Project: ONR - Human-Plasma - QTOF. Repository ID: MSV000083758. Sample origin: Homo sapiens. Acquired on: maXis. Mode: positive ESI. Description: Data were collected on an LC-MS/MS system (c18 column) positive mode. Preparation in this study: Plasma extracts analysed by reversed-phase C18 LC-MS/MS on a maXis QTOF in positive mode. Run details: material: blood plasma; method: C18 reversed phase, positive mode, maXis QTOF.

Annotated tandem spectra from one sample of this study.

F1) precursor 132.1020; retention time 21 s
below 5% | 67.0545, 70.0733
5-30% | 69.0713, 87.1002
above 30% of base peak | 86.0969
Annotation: C6H14NO2+; most likely C6H13NO2 as [M+H]+. No structure assigned.
Peak formulas, by exact mass: 86.0969: C5H12N+
Ranked candidates for C6H13NO2 [M+H]+: 2-(propylamino)propanoic acid, CCCNC(C)C(=O)O, p=10%; Leucine, CC(C)CC(N)C(=O)O, p=9%; something else, p=81%

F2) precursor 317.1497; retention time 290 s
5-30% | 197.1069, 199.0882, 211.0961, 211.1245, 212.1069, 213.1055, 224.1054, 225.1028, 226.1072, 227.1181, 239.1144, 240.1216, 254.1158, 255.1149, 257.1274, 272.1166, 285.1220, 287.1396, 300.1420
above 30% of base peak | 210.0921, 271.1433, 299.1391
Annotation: C17H21N2O4+; most likely C17H20N2O4 as [M+H]+. No structure assigned.
Peak formulas, by exact mass: 197.1069: C13H13N2+; 210.0921: C14H12NO+; 212.1069: C14H14NO+; 224.1054: C12H16O4+•; 225.1028: C14H13N2O+; 227.1181: C14H15N2O+; 239.1144: C12H17NO4+•; 271.1433: C16H19N2O2+; 272.1166: C15H16N2O3+•; 287.1396: C16H19N2O3+; 299.1391: C17H19N2O3+

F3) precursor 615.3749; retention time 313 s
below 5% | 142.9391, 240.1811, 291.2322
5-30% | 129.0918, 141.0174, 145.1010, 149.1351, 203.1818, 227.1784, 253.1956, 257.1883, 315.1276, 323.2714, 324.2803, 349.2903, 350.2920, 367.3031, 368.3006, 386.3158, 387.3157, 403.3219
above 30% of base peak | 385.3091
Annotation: C32H55O11+; most likely C32H54O11 as [M+H]+. No structure assigned. Class: Steroids and steroid derivatives.
Peak formulas, by exact mass: 129.0918: C7H13O2+; 141.0174: C6H5O4+; 145.1010: C11H13+; 253.1956: C19H25+; 291.2322: C19H31O2+; 315.1276: C11H23O10+; 385.3091: C26H41O2+; 403.3219: C26H43O3+

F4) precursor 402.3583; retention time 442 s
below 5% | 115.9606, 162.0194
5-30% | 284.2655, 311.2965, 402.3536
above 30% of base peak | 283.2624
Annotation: Ion formula C23H48NO4+; adduct and structure open.
Peak formulas, by exact mass: 283.2624: C18H35O2+; 402.3536: C23H48NO4+ (precursor)
